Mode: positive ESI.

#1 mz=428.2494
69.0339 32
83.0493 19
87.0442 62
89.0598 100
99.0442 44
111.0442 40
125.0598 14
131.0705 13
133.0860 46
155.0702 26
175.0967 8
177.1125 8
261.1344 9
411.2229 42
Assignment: Likely formula C18H34O10 ([M+NH4]+, ion C18H38NO10+). tR 135 s.
Annotated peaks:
  69.0339: C4H5O+
  83.0493: C5H7O+
  87.0442: C4H7O2+
  89.0598: C4H9O2+
  99.0442: C5H7O2+
  111.0442: C6H7O2+
  125.0598: C7H9O2+
  131.0705: C6H11O3+
  133.0860: C6H13O3+
  155.0702: C8H11O3+
  175.0967: C8H15O4+
  177.1125: C8H17O4+
  411.2229: C18H35O10+ loss of NH3

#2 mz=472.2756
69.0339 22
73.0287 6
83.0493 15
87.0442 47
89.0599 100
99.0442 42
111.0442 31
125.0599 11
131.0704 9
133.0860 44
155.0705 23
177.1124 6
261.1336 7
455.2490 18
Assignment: Likely formula C20H38O11 ([M+NH4]+, ion C20H42NO11+). tR 145 s.
Annotated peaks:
  69.0339: C4H5O+
  73.0287: C3H5O2+
  83.0493: C5H7O+
  87.0442: C4H7O2+
  89.0599: C4H9O2+
  99.0442: C5H7O2+
  111.0442: C6H7O2+
  125.0599: C7H9O2+
  131.0704: C6H11O3+
  133.0860: C6H13O3+
  155.0705: C8H11O3+
  177.1124: C8H17O4+
  455.2490: C20H39O11+ loss of NH3
Chance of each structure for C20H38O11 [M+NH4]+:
  OCCOCCOCCOCCOC1COC2C(OCCOCCOCCO)COC12 (in silico): 0.12
  OCCOCCOCCOCCOC=COC=COCCOCCOCCOCCO (in silico): 0.03
  none of these: 0.85

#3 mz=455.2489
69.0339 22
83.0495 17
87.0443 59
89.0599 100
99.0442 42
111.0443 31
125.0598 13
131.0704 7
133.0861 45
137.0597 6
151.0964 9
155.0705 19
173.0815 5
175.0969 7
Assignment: Composition C20H39O11+; not identified further. tR 145 s.
Annotated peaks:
  69.0339: C4H5O+
  83.0495: C5H7O+
  87.0443: C4H7O2+
  89.0599: C4H9O2+
  99.0442: C5H7O2+
  111.0443: C6H7O2+
  125.0598: C7H9O2+
  131.0704: C6H11O3+
  133.0861: C6H13O3+
  137.0597: C8H9O2+
  151.0964: C6H15O4+
  155.0705: C8H11O3+
  173.0815: C8H13O4+
  175.0969: C8H15O4+

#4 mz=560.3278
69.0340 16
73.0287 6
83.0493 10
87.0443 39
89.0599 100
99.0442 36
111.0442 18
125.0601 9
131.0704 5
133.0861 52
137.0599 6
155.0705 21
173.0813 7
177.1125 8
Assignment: Likely formula C24H46O13 ([M+NH4]+, ion C24H50NO13+). tR 157 s.
Annotated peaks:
  69.0340: C4H5O+
  73.0287: C3H5O2+
  83.0493: C5H7O+
  87.0443: C4H7O2+
  89.0599: C4H9O2+
  99.0442: C5H7O2+
  111.0442: C6H7O2+
  125.0601: C7H9O2+
  131.0704: C6H11O3+
  133.0861: C6H13O3+
  137.0599: C8H9O2+
  155.0705: C8H11O3+
  173.0813: C8H13O4+
  177.1125: C8H17O4+

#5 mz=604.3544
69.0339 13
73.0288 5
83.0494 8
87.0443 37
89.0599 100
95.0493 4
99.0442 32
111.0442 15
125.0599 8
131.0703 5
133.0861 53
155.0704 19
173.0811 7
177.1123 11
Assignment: Likely formula C26H50O14 ([M+NH4]+, ion C26H54NO14+). tR 160 s.
Annotated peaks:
  69.0339: C4H5O+
  73.0288: C3H5O2+
  83.0494: C5H7O+
  87.0443: C4H7O2+
  89.0599: C4H9O2+
  99.0442: C5H7O2+
  111.0442: C6H7O2+
  125.0599: C7H9O2+
  131.0703: C6H11O3+
  133.0861: C6H13O3+
  155.0704: C8H11O3+
  173.0811: C8H13O4+
  177.1123: C8H17O4+

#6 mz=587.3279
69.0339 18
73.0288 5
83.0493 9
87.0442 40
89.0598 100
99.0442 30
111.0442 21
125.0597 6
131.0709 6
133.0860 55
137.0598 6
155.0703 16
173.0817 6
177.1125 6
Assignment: Composition C26H51O14+; not identified further. tR 160 s.
Annotated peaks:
  69.0339: C4H5O+
  73.0288: C3H5O2+
  83.0493: C5H7O+
  87.0442: C4H7O2+
  89.0598: C4H9O2+
  99.0442: C5H7O2+
  111.0442: C6H7O2+
  125.0597: C7H9O2+
  131.0709: C6H11O3+
  133.0860: C6H13O3+
  137.0598: C8H9O2+
  155.0703: C8H11O3+
  173.0817: C8H13O4+
  177.1125: C8H17O4+

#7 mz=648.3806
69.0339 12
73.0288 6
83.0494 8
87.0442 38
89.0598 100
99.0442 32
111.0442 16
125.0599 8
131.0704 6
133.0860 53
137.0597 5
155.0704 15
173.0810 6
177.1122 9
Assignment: Likely formula C28H54O15 ([M+NH4]+, ion C28H58NO15+). tR 164 s.
Annotated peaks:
  69.0339: C4H5O+
  73.0288: C3H5O2+
  83.0494: C5H7O+
  87.0442: C4H7O2+
  89.0598: C4H9O2+
  99.0442: C5H7O2+
  111.0442: C6H7O2+
  125.0599: C7H9O2+
  131.0704: C6H11O3+
  133.0860: C6H13O3+
  137.0597: C8H9O2+
  155.0704: C8H11O3+
  173.0810: C8H13O4+
  177.1122: C8H17O4+
Chance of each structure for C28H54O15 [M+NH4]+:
  OCCOCCOCCOCCOCCOCCOC1COC2C(OCCOCCOCCOCCOCCO)COC12 (in silico): 0.14
  none of these: 0.86

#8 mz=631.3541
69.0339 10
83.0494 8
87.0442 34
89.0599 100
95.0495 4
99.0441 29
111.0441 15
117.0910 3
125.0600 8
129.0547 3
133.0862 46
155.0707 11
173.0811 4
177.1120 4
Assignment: Composition C28H55O15+; not identified further. tR 164 s.
Annotated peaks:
  69.0339: C4H5O+
  83.0494: C5H7O+
  87.0442: C4H7O2+
  89.0599: C4H9O2+
  99.0441: C5H7O2+
  111.0441: C6H7O2+
  125.0600: C7H9O2+
  133.0862: C6H13O3+
  155.0707: C8H11O3+
  173.0811: C8H13O4+
  177.1120: C8H17O4+

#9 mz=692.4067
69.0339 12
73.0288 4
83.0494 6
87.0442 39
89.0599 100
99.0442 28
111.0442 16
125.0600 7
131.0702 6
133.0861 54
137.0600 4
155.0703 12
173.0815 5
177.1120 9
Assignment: Likely formula C30H58O16 ([M+NH4]+, ion C30H62NO16+). tR 168 s.
Annotated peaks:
  69.0339: C4H5O+
  73.0288: C3H5O2+
  83.0494: C5H7O+
  87.0442: C4H7O2+
  89.0599: C4H9O2+
  99.0442: C5H7O2+
  111.0442: C6H7O2+
  125.0600: C7H9O2+
  131.0702: C6H11O3+
  133.0861: C6H13O3+
  137.0600: C8H9O2+
  155.0703: C8H11O3+
  173.0815: C8H13O4+
  177.1120: C8H17O4+

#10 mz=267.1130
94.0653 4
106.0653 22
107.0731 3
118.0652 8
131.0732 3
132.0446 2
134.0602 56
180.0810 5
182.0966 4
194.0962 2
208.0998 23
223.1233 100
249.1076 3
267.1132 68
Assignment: C16H15N2O2+ fits the precursor and fragments; [M+H]+ of C16H14N2O2. Structure not assigned. tR 188 s.
Annotated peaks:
  94.0653: C6H8N+
  106.0653: C7H8N+
  118.0652: C8H8N+
  134.0602: C8H8NO+
  180.0810: C13H10N+ loss of C3H5NO2
  182.0966: C13H12N+ loss of C3H3NO2
  208.0998: C14H12N2+•
  223.1233: C15H15N2+ loss of CO2
  267.1132: precursor

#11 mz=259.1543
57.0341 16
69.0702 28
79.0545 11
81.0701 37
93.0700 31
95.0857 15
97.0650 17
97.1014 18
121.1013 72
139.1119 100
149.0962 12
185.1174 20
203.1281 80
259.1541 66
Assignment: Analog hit: 10-Methoxy-10-oxodecanoic acid | COC(=O)CCCCCCCCC(=O)O | [M+H]+ | delta +42.0106 | +C2H2O. That gives C13H22O5 ([M+H]+). Treat the relationship as a lead only. tR 191 s.
Annotated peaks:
  57.0341: C3H5O+
  69.0702: C5H9+
  79.0545: C6H7+
  81.0701: C6H9+
  93.0700: C7H9+
  95.0857: C7H11+
  97.0650: C6H9O+
  97.1014: C7H13+
  121.1013: C9H13+
  139.1119: C9H15O+
  149.0962: C10H13O+
  185.1174: C10H17O3+ loss of C3H6O2
  203.1281: C10H19O4+ loss of C3H4O
  259.1541: precursor

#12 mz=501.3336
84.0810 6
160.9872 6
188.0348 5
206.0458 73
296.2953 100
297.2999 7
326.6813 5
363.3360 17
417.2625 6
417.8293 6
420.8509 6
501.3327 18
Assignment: No annotation. tR 305 s.

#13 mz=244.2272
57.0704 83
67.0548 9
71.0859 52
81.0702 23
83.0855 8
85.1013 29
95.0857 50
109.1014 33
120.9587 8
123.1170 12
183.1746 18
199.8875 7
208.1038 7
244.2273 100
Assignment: Composition C14H30NO2+; not identified further. tR 309 s.
Annotated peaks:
  57.0704: C4H9+
  67.0548: C5H7+
  71.0859: C5H11+
  81.0702: C6H9+
  83.0855: C6H11+
  85.1013: C6H13+
  95.0857: C7H11+
  109.1014: C8H13+
  123.1170: C9H15+
  183.1746: C12H23O+ loss of C2H7NO
  244.2273: precursor

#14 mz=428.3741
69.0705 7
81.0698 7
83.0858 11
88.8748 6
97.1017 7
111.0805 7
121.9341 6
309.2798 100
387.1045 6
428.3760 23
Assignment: Composition C25H50NO4+; not identified further. tR 344 s.
Annotated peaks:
  69.0705: C5H9+
  81.0698: C6H9+
  83.0858: C6H11+
  97.1017: C7H13+
  111.0805: C7H11O+
  309.2798: C20H37O2+
  428.3760: precursor
Chance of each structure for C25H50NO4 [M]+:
  CCCCCCCCC=CCCCCCCCC(=O)OCC[N+](C)(CCO)CCO: 0.21
  CCCCCCCCC=CCCCCCCCC(=O)OCC[N+](C)(C)CC(O)CO: 0.04
  none of these: 0.75

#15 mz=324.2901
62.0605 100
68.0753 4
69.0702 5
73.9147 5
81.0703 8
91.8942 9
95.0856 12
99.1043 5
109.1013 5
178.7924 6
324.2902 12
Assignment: NAE 18:2, C20H37NO2, [M+H]+; N-acylethanolamine by its class-specific fragments. tR 349 s.
Annotated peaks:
  62.0605: C2H8NO+
  69.0702: C5H9+
  81.0703: C6H9+
  95.0856: C7H11+
  109.1013: C8H13+
  324.2902: precursor

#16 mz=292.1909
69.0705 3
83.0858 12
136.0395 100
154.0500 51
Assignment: Composition C17H26NO3+; not identified further. May be an in-source fragment. tR 353 s.
Annotated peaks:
  83.0858: C6H11+
  136.0395: C7H6NO2+
  154.0500: C7H8NO3+

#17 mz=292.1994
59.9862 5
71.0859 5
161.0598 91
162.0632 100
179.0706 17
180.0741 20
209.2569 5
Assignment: Unknown. tR 384 s.

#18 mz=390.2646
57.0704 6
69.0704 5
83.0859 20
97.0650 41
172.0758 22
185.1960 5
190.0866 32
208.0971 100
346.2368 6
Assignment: Ion formula probably C23H36NO4+. tR 385 s.
Annotated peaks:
  57.0704: C4H9+
  69.0704: C5H9+
  83.0859: C6H11+
  97.0650: C6H9O+
  172.0758: C11H10NO+
  190.0866: C11H12NO2+
  208.0971: C11H14NO3+

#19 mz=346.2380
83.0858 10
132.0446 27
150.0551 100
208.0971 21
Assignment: C21H32NO3+ fits the precursor and fragments; [M+H]+ of C21H31NO3. Structure not assigned. tR 396 s.
Annotated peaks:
  83.0858: C6H11+
  132.0446: C8H6NO+
  150.0551: C8H8NO2+
  208.0971: C11H14NO3+

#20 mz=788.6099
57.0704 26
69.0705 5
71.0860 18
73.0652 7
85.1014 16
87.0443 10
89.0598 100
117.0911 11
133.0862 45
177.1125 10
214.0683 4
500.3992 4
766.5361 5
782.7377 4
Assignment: Likely formula C40H82O13 ([M+NH4]+, ion C40H86NO13+). Likely class: Organooxygen compounds. tR 415 s.
Annotated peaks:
  57.0704: C4H9+
  69.0705: C5H9+
  71.0860: C5H11+
  73.0652: C4H9O+
  85.1014: C6H13+
  87.0443: C4H7O2+
  89.0598: C4H9O2+
  117.0911: C6H13O2+
  133.0862: C6H13O3+
  177.1125: C8H17O4+
Chance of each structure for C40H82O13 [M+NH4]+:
  CCCCCCCCCCCCCCCCOCCOCCOCCOCCOCCOCCOCCOCCOCCOCCOCCOCCO: 0.30
  none of these: 0.70

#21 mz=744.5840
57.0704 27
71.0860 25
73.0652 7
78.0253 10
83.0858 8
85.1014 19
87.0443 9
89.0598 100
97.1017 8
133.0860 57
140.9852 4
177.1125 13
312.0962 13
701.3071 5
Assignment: Likely formula C38H78O12 ([M+NH4]+, ion C38H82NO12+). Likely class: Organooxygen compounds. tR 417 s.
Annotated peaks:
  57.0704: C4H9+
  71.0860: C5H11+
  73.0652: C4H9O+
  83.0858: C6H11+
  85.1014: C6H13+
  87.0443: C4H7O2+
  89.0598: C4H9O2+
  97.1017: C7H13+
  133.0860: C6H13O3+
  177.1125: C8H17O4+
Chance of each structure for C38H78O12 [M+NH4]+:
  CCCCCCCCCCCCCCCCOCCOCCOCCOCCOCCOCCOCCOCCOCCOCCOCCO: 0.44
  none of these: 0.56

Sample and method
Species: Homo sapiens
Mass spectrometer: Q Exactive
Study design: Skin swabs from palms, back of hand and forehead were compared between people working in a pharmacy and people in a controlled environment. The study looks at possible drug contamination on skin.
Material: skin swab
Dataset: Pharm vs Control Skin study
Tags: Skin, Metabolomics, Drugs
